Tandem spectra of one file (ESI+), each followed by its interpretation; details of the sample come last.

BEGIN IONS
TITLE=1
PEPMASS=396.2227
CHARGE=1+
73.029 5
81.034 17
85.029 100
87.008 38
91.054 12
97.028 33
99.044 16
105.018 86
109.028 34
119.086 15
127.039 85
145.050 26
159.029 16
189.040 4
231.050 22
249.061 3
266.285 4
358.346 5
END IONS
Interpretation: Likely formula C17H30O9 ([M+NH4]+, ion C17H34NO9+). Class: Fatty Acyls. Estimated probability 1.00. Elutes at 11.0 min.
Assigned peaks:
  159.029: C6H7O5+
  145.050: C6H9O4+
  127.039: C6H7O3+
  119.086: C9H11+
  109.028: C6H5O2+
  105.018: C3H5O4+
  99.044: C5H7O2+
  97.028: C5H5O2+
  91.054: C7H7+
  87.008: C3H3O3+
  85.029: C4H5O2+
  81.034: C5H5O+
  73.029: C3H5O2+
Chance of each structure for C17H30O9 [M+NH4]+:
  CCCCCCCCOC1OC(COC(=O)CC(=O)O)C(O)C(O)C1O (in silico) (0.17)
  other (0.83)

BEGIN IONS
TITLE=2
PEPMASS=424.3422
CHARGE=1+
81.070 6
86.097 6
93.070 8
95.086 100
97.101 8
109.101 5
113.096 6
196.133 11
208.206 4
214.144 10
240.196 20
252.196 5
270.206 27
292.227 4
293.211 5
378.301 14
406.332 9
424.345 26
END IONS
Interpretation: The ion is C25H46NO4+. Estimated probability 0.99. Elutes at 13.6 min.
Assigned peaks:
  424.345: precursor
  406.332: C25H44NO3+ (H2O lost)
  378.301: C23H40NO3+ (C2H6O lost)
  293.211: C18H29O3+ (C7H17NO lost)
  292.227: C18H30NO2+ (C7H16O2 lost)
  270.206: C15H28NO3+ (C10H18O lost)
  252.196: C15H26NO2+ (C10H20O2 lost)
  240.196: C14H26NO2+ (C11H20O2 lost)
  214.144: C11H20NO3+
  208.206: C14H26N+
  196.133: C11H18NO2+
  113.096: C7H13O+
  109.101: C8H13+
  97.101: C7H13+
  95.086: C7H11+
  93.070: C7H9+
  86.097: C5H12N+
  81.070: C6H9+

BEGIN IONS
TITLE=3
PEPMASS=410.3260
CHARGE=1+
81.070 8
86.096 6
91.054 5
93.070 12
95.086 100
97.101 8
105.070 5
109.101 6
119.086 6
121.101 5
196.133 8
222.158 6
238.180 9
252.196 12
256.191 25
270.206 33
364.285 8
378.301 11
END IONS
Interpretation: The ion is C24H44NO4+. Estimated probability 0.99. Elutes at 13.3 min.
Assigned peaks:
  378.301: C23H40NO3+ (CH4O lost)
  364.285: C22H38NO3+ (C2H6O lost)
  270.206: C15H28NO3+ (C9H16O lost)
  256.191: C14H26NO3+ (C10H18O lost)
  252.196: C15H26NO2+ (C9H18O2 lost)
  238.180: C14H24NO2+ (C10H20O2 lost)
  196.133: C11H18NO2+
  121.101: C9H13+
  119.086: C9H11+
  109.101: C8H13+
  105.070: C8H9+
  97.101: C7H13+
  95.086: C7H11+
  93.070: C7H9+
  91.054: C7H7+
  86.096: C5H12N+
  81.070: C6H9+

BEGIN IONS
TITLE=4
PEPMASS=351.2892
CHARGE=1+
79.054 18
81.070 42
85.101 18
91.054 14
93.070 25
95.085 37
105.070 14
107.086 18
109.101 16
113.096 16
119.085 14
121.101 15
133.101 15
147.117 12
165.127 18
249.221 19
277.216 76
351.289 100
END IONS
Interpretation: Ion C22H39O3+; neutral C22H38O3, RDBE 4; structure open. Elutes at 12.5 min.
Assigned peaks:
  351.289: precursor
  277.216: C18H29O2+ (C4H10O lost)
  249.221: C17H29O+ (C5H10O2 lost)
  165.127: C11H17O+ (C11H22O2 lost)
  147.117: C11H15+
  133.101: C10H13+
  121.101: C9H13+
  119.085: C9H11+
  113.096: C7H13O+
  109.101: C8H13+
  107.086: C8H11+
  105.070: C8H9+
  95.085: C7H11+
  93.070: C7H9+
  91.054: C7H7+
  85.101: C6H13+
  81.070: C6H9+
  79.054: C6H7+

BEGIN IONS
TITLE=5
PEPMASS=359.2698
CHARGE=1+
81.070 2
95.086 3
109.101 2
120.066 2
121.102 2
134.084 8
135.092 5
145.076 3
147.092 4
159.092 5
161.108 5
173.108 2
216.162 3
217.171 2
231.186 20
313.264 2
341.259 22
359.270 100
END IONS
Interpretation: Best formula C22H34N2O2 as [M+H]+; not identified further. Elutes at 13.6 min.
Assigned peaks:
  359.270: precursor
  341.259: C22H33N2O+ (H2O lost)
  313.264: C21H33N2+ (CH2O2 lost)
  231.186: C15H23N2+ (C7H12O2 lost)
  217.171: C14H21N2+ (C8H14O2 lost)
  216.162: C14H20N2+•
  173.108: C11H13N2+ (C11H22O2 lost)
  161.108: C10H13N2+ (C12H22O2 lost)
  159.092: C10H11N2+
  147.092: C9H11N2+
  145.076: C9H9N2+
  135.092: C8H11N2+
  134.084: C8H10N2+•
  121.102: C9H13+
  109.101: C8H13+
  95.086: C7H11+
  81.070: C6H9+

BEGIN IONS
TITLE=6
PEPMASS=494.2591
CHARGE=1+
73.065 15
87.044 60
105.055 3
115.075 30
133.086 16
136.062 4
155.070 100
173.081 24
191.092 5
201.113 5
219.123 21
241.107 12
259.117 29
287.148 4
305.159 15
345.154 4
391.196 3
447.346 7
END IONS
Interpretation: Likely formula C22H36O11 ([M+NH4]+, ion C22H40NO11+). Class: Carboxylic acids and derivatives. Estimated probability 0.99. Elutes at 10.7 min.
Assigned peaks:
  305.159: C14H25O7+ (C8H15NO4 lost)
  287.148: C14H23O6+
  259.117: C12H19O6+
  241.107: C12H17O5+
  219.123: C10H19O5+
  201.113: C10H17O4+
  191.092: C8H15O5+
  173.081: C8H13O4+
  155.070: C8H11O3+
  133.086: C6H13O3+
  115.075: C6H11O2+
  87.044: C4H7O2+
  73.065: C4H9O+
Chance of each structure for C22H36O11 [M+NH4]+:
  CCOC(=O)CC(C)OC(=O)CC(C)OC(=O)CC(C)OC(=O)CC(C)OC(=O)CC(C)O (in silico) (0.18)
  other (0.82)

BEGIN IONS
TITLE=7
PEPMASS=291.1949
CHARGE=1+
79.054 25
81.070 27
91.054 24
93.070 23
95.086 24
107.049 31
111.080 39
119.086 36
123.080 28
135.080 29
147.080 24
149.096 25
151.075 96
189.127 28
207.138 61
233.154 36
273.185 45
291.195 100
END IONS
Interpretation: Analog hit: Dihydroartemisinin | CC1CCC2C(C)C(O)OC3OC4(C)CCC1C32OO4 | [M+H-2H2O]+ | delta +42.0470 | +C3H6. That gives C18H27O3+. The link is tentative. Elutes at 10.6 min.
Assigned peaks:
  291.195: precursor
  273.185: C18H25O2+ (H2O lost)
  233.154: C15H21O2+ (C3H6O lost)
  189.127: C13H17O+ (C5H10O2 lost)
  151.075: C9H11O2+ (C9H16O lost)
  149.096: C10H13O+ (C8H14O2 lost)
  147.080: C10H11O+ (C8H16O2 lost)
  135.080: C9H11O+ (C9H16O2 lost)
  123.080: C8H11O+ (C10H16O2 lost)
  119.086: C9H11+ (C9H16O3 lost)
  95.086: C7H11+ (C11H16O3 lost)
  93.070: C7H9+ (C11H18O3 lost)
  91.054: C7H7+
  81.070: C6H9+
  79.054: C6H7+

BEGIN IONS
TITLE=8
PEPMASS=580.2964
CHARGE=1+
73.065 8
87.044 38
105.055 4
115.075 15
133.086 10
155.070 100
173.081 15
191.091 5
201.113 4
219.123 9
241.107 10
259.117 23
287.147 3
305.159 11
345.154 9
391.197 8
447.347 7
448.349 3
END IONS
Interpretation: Likely formula C26H42O13 ([M+NH4]+, ion C26H46NO13+). Class: Carboxylic acids and derivatives. Estimated probability 0.99. Elutes at 11.1 min.
Assigned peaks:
  391.197: C18H31O9+ (C8H15NO4 lost)
  345.154: C16H25O8+
  305.159: C14H25O7+
  259.117: C12H19O6+
  241.107: C12H17O5+
  219.123: C10H19O5+
  201.113: C10H17O4+
  191.091: C8H15O5+
  173.081: C8H13O4+
  155.070: C8H11O3+
  133.086: C6H13O3+
  115.075: C6H11O2+
  87.044: C4H7O2+
  73.065: C4H9O+
Chance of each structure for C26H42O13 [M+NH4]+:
  CCOC(=O)CC(C)OC(=O)CC(C)OC(=O)CC(C)OC(=O)CC(C)OC(=O)CC(C)OC(=O)CC(C)O (in silico) (0.20)
  other (0.80)

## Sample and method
Species: Solanum lycopersicum
Mass spectrometer: Q Exactive
Time: 48h
Extract: methanol-water (1:1)
Method: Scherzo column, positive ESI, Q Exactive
Material: Seedling
Project: Tomato Endophyte Positive Mode
Tags: Tomato, Endophyte
